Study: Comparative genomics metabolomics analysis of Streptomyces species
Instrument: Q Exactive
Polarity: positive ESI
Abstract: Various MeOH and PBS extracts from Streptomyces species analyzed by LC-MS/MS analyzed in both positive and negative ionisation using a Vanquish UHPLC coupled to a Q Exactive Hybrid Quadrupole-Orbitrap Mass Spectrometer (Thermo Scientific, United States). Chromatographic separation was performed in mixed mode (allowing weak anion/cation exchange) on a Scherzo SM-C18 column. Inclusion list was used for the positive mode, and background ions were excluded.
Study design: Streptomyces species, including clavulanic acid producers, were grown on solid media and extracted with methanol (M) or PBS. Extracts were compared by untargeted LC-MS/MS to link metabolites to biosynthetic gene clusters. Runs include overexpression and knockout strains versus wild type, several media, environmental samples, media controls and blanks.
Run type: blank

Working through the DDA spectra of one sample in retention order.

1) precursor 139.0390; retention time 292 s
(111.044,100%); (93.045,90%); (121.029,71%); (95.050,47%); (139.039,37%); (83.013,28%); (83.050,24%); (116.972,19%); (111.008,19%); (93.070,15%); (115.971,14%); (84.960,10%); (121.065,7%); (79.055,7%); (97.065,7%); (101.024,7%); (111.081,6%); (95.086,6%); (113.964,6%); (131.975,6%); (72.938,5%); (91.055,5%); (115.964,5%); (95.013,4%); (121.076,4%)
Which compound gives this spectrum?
The ion is C7H7O3+.
Assigned peaks: m/z 139.039 C7H7O3+ precursor; m/z 121.029 C7H5O2+ (H2O lost); m/z 111.044 C6H7O2+ (CO lost); m/z 111.008 C5H3O3+ (C2H4 lost); m/z 101.024 C4H5O3+ (C3H2 lost); m/z 95.050 C6H7O+ (CO2 lost); m/z 95.013 C5H3O2+ (C2H4O lost); m/z 83.050 C5H7O+ (C2O2 lost); m/z 83.013 C4H3O2+ (C3H4O lost)

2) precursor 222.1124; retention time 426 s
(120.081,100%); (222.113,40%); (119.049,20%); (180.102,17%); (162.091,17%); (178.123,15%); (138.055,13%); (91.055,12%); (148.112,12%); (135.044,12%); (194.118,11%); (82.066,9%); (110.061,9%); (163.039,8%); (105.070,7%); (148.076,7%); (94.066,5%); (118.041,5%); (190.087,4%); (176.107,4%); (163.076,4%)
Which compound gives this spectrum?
The ion is C12H16NO3+.
Assigned peaks: m/z 222.113 C12H16NO3+ precursor; m/z 194.118 C11H16NO2+ (CO lost); m/z 190.087 C11H12NO2+ (CH4O lost); m/z 180.102 C10H14NO2+ (C2H2O lost); m/z 178.123 C11H16NO+ (CO2 lost); m/z 176.107 C11H14NO+ (CH2O2 lost); m/z 163.076 C10H11O2+ (C2H5NO lost); m/z 163.039 C9H7O3+ (C3H9N lost); m/z 162.091 C10H12NO+ (C2H4O2 lost); m/z 148.112 C10H14N+ (C2H2O3 lost); m/z 148.076 C9H10NO+ (C3H6O2 lost); m/z 138.055 C7H8NO2+ (C5H8O lost); m/z 135.044 C8H7O2+ (C4H9NO lost); m/z 120.081 C8H10N+; m/z 119.049 C8H7O+; m/z 110.061 C6H8NO+; m/z 105.070 C8H9+; m/z 94.066 C6H8N+; m/z 91.055 C7H7+; m/z 82.066 C5H8N+

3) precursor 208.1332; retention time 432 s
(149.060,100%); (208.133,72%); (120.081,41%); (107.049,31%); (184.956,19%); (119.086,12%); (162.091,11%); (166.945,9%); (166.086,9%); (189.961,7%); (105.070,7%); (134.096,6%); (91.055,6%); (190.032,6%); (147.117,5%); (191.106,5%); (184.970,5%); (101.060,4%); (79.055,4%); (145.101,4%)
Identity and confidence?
The ion is C12H18NO2+.
Assigned peaks: m/z 208.133 C12H18NO2+ precursor; m/z 191.106 C12H15O2+ (NH3 lost); m/z 166.086 C9H12NO2+ (C3H6 lost); m/z 162.091 C10H12NO+ (C2H6O lost); m/z 149.060 C9H9O2+ (C3H9N lost); m/z 147.117 C11H15+ (CH3NO2 lost); m/z 145.101 C11H13+ (CH5NO2 lost); m/z 134.096 C9H12N+ (C3H6O2 lost); m/z 120.081 C8H10N+ (C4H8O2 lost); m/z 119.086 C9H11+ (C3H7NO2 lost); m/z 107.049 C7H7O+; m/z 105.070 C8H9+; m/z 101.060 C5H9O2+; m/z 91.055 C7H7+; m/z 79.055 C6H7+

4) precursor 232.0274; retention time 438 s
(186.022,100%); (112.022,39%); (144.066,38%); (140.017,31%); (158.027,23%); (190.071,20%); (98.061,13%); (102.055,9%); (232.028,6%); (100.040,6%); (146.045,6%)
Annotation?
Ion C8H10NO5S+, likely [M+H]+ of C8H9NO5S; structure open. Class: Carboxylic acids and derivatives.
Assigned peaks: m/z 232.028 C8H10NO5S+ precursor; m/z 186.022 C7H8NO3S+ (CH2O2 lost); m/z 158.027 C6H8NO2S+ (C2H2O3 lost); m/z 146.045 C5H8NO4+ (C3H2OS lost); m/z 144.066 C6H10NO3+ (C2O2S lost); m/z 140.017 C6H6NOS+ (C2H4O4 lost); m/z 112.022 C5H6NS+; m/z 102.055 C4H8NO2+; m/z 100.040 C4H6NO2+; m/z 98.061 C5H8NO+
Possible structures for C8H9NO5S [M+H]+ (probability): O=C(O)C1CSC2(C(=O)O)CCC(=O)N12: 20%; other: 80%

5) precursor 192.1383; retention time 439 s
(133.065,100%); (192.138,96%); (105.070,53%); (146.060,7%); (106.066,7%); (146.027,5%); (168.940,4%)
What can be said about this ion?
The ion is C12H18NO+.
Assigned peaks: m/z 192.138 C12H18NO+ precursor; m/z 133.065 C9H9O+ (C3H9N lost); m/z 106.066 C7H8N+ (C5H10O lost); m/z 105.070 C8H9+ (C4H9NO lost)
Possible structures for C12H18NO [M]+ (probability): (4-acetylphenyl)methyl-trimethylazanium, CC(=O)c1ccc(C[N+](C)(C)C)cc1: 40%; other: 60%

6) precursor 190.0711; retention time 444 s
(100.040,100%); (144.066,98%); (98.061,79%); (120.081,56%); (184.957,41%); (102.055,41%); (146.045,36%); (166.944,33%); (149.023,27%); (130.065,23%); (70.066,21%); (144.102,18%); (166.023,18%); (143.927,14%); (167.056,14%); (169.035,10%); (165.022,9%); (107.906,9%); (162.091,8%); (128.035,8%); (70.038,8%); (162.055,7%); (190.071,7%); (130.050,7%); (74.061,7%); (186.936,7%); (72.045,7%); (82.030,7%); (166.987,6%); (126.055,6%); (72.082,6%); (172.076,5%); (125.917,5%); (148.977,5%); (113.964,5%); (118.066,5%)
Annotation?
Ion C7H12NO5+, likely [M+H]+ of C7H11NO5; structure open. Class: Carboxylic acids and derivatives.
Assigned peaks: m/z 190.071 C7H12NO5+ precursor; m/z 146.045 C5H8NO4+ (C2H4O lost); m/z 144.066 C6H10NO3+ (CH2O2 lost); m/z 130.050 C5H8NO3+ (C2H4O2 lost); m/z 128.035 C5H6NO3+ (C2H6O2 lost); m/z 126.055 C6H8NO2+ (CH2O2 + H2O lost); m/z 102.055 C4H8NO2+ (C3H4O3 lost); m/z 100.040 C4H6NO2+ (C3H6O3 lost); m/z 98.061 C5H8NO+ (C2H4O4 lost); m/z 82.030 C4H4NO+; m/z 74.061 C3H8NO+; m/z 72.082 C4H10N+; m/z 72.045 C3H6NO+; m/z 70.066 C4H8N+

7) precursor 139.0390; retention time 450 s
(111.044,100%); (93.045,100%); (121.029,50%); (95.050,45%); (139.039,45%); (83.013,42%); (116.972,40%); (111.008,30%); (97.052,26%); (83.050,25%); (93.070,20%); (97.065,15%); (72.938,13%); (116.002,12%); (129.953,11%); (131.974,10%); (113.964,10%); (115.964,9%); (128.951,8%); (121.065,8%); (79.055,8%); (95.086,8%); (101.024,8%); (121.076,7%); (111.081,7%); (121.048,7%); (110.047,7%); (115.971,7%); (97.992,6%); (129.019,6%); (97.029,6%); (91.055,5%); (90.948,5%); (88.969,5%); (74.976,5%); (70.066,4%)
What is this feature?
The ion is C7H7O3+.
Assigned peaks: m/z 139.039 C7H7O3+ precursor; m/z 121.029 C7H5O2+ (H2O lost); m/z 111.044 C6H7O2+ (CO lost); m/z 111.008 C5H3O3+ (C2H4 lost); m/z 101.024 C4H5O3+ (C3H2 lost); m/z 97.029 C5H5O2+ (C2H2O lost); m/z 95.050 C6H7O+ (CO2 lost); m/z 83.050 C5H7O+ (C2O2 lost); m/z 83.013 C4H3O2+ (C3H4O lost)

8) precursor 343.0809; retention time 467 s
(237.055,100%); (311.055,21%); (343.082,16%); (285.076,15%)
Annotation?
Best formula C18H14O7 as [M+H]+; not identified further.
Assigned peaks: m/z 343.082 C18H15O7+ precursor; m/z 311.055 C17H11O6+ (CH4O lost); m/z 285.076 C16H13O5+ (C2H2O2 lost); m/z 237.055 C15H9O3+

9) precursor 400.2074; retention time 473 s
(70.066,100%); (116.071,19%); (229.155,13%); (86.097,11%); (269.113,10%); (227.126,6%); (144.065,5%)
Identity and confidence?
Ion C18H30N3O7+, likely [M+H]+ of C18H29N3O7; structure open. Class: Carboxylic acids and derivatives.
Assigned peaks: m/z 269.113 C12H17N2O5+; m/z 229.155 C11H21N2O3+; m/z 144.065 C6H10NO3+; m/z 116.071 C5H10NO2+; m/z 86.097 C5H12N+; m/z 70.066 C4H8N+

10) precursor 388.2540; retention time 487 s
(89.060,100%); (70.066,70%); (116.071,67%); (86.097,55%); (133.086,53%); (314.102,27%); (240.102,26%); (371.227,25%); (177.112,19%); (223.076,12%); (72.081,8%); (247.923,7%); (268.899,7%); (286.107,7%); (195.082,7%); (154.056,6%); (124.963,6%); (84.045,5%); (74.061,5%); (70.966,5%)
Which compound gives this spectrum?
The ion is C16H38NO9+. Class: Organooxygen compounds.
Assigned peaks: m/z 177.112 C8H17O4+; m/z 133.086 C6H13O3+; m/z 89.060 C4H9O2+

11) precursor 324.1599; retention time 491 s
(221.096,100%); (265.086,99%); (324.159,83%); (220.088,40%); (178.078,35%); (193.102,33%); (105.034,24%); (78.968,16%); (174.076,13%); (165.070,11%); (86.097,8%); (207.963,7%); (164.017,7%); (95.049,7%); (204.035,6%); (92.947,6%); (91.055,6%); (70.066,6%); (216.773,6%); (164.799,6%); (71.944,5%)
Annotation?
The ion is C20H22NO3+.
Assigned peaks: m/z 324.159 C20H22NO3+ precursor; m/z 265.086 C17H13O3+ (C3H9N lost); m/z 221.096 C16H13O+; m/z 193.102 C15H13+; m/z 178.078 C14H10+•; m/z 165.070 C13H9+; m/z 105.034 C7H5O+; m/z 95.049 C6H7O+; m/z 91.055 C7H7+; m/z 86.097 C5H12N+; m/z 70.066 C4H8N+

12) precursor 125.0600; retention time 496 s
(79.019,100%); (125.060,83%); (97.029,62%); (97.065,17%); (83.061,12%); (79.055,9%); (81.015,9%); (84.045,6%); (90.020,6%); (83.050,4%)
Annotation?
The ion is C7H9O2+.
Assigned peaks: m/z 125.060 C7H9O2+ precursor; m/z 97.065 C6H9O+ (CO lost); m/z 97.029 C5H5O2+ (C2H4 lost); m/z 83.050 C5H7O+ (C2H2O lost); m/z 79.055 C6H7+ (CH2O2 lost); m/z 79.019 C5H3O+ (C2H6O lost)

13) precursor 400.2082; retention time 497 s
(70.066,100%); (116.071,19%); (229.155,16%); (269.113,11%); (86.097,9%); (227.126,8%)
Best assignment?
Ion C18H30N3O7+, likely [M+H]+ of C18H29N3O7; structure open. Class: Carboxylic acids and derivatives.
Assigned peaks: m/z 269.113 C12H17N2O5+; m/z 229.155 C11H21N2O3+; m/z 116.071 C5H10NO2+; m/z 86.097 C5H12N+; m/z 70.066 C4H8N+

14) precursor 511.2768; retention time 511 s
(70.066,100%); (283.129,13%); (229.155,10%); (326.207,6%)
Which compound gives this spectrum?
Ion C24H39N4O8+, likely [M+H]+ of C24H38N4O8; structure open.
Assigned peaks: m/z 326.207 C16H28N3O4+; m/z 283.129 C13H19N2O5+; m/z 229.155 C11H21N2O3+; m/z 70.066 C4H8N+

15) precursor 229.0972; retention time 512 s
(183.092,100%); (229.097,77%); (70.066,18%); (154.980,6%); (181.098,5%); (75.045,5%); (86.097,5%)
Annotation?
Tentative composition C13H13N2O2+.
Assigned peaks: m/z 229.097 C13H13N2O2+ precursor; m/z 183.092 C12H11N2+ (CH2O2 lost); m/z 75.045 C3H7O2+; m/z 70.066 C4H8N+
Possible structures for C13H12N2O2 [M+H]+ (probability): CC1=NC(C(=O)O)Cc2c1[nH]c1ccccc21: 16%; other: 84%

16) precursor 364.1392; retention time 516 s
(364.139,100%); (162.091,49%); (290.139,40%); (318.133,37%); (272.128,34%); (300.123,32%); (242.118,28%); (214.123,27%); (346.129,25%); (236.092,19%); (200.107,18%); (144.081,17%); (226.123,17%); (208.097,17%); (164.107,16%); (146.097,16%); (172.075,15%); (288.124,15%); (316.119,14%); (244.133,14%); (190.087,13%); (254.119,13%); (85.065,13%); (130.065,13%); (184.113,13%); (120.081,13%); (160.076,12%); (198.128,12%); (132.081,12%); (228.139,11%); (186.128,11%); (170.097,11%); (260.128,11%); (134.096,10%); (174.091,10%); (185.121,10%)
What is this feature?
Ion C18H22NO7+, likely [M+H]+ of C18H21NO7; structure open.
Assigned peaks: m/z 364.139 C18H22NO7+ precursor; m/z 346.129 C18H20NO6+ (H2O lost); m/z 318.133 C17H20NO5+ (CH2O2 lost); m/z 316.119 C17H18NO5+ (CH4O2 lost); m/z 300.123 C17H18NO4+ (CH2O2 + H2O lost); m/z 290.139 C16H20NO4+ (C2H2O3 lost); m/z 288.124 C16H18NO4+ (C2H4O3 lost); m/z 272.128 C16H18NO3+ (C2H4O4 lost); m/z 260.128 C15H18NO3+; m/z 254.119 C16H16NO2+; m/z 244.133 C15H18NO2+; m/z 242.118 C15H16NO2+; m/z 236.092 C12H14NO4+; m/z 228.139 C15H18NO+; m/z 226.123 C15H16NO+; m/z 214.123 C14H16NO+; m/z 208.097 C11H14NO3+; m/z 200.107 C13H14NO+; m/z 198.128 C14H16N+; m/z 190.087 C11H12NO2+; m/z 186.128 C13H16N+; m/z 185.121 C13H15N+•; m/z 184.113 C13H14N+; m/z 174.091 C11H12NO+; m/z 172.075 C11H10NO+; m/z 170.097 C12H12N+; m/z 164.107 C10H14NO+; m/z 162.091 C10H12NO+; m/z 160.076 C10H10NO+; m/z 146.097 C10H12N+; m/z 144.081 C10H10N+; m/z 134.096 C9H12N+; m/z 132.081 C9H10N+; m/z 130.065 C9H8N+; m/z 120.081 C8H10N+; m/z 85.065 C5H9O+

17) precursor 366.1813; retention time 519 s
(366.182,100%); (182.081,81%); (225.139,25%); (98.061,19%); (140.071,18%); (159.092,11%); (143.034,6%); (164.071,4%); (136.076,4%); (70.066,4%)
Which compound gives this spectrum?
Formula only (level 4): C21H23N3O3, [M+H]+.
Assigned peaks: m/z 366.182 C21H24N3O3+ precursor; m/z 225.139 C15H17N2+; m/z 182.081 C9H12NO3+; m/z 164.071 C9H10NO2+; m/z 159.092 C10H11N2+; m/z 140.071 C7H10NO2+; m/z 136.076 C8H10NO+; m/z 98.061 C5H8NO+; m/z 70.066 C4H8N+

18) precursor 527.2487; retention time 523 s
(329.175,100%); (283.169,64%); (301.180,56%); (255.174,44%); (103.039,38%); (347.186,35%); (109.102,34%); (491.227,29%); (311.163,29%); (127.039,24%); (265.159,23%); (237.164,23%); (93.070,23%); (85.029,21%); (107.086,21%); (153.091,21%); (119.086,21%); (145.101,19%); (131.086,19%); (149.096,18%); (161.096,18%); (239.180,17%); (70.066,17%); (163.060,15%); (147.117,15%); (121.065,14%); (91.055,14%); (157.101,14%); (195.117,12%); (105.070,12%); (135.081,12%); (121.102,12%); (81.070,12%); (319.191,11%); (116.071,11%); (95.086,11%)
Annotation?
C26H39O11+ fits the precursor and fragments; [M+H]+ of C26H38O11. Structure not assigned.
Assigned peaks: m/z 491.227 C26H35O9+ (2 H2O lost); m/z 347.186 C20H27O5+; m/z 329.175 C20H25O4+; m/z 319.191 C19H27O4+; m/z 301.180 C19H25O3+; m/z 283.169 C19H23O2+; m/z 265.159 C19H21O+; m/z 255.174 C18H23O+; m/z 239.180 C18H23+; m/z 237.164 C18H21+; m/z 195.117 C15H15+; m/z 163.060 C6H11O5+; m/z 161.096 C11H13O+; m/z 157.101 C12H13+; m/z 153.091 C9H13O2+; m/z 149.096 C10H13O+; m/z 147.117 C11H15+; m/z 145.101 C11H13+; m/z 135.081 C9H11O+; m/z 131.086 C10H11+; m/z 127.039 C6H7O3+; m/z 121.102 C9H13+; m/z 121.065 C8H9O+; m/z 119.086 C9H11+; m/z 109.102 C8H13+; m/z 107.086 C8H11+; m/z 105.070 C8H9+; m/z 103.039 C4H7O3+; m/z 95.086 C7H11+; m/z 93.070 C7H9+; m/z 91.055 C7H7+; m/z 85.029 C4H5O2+; m/z 81.070 C6H9+
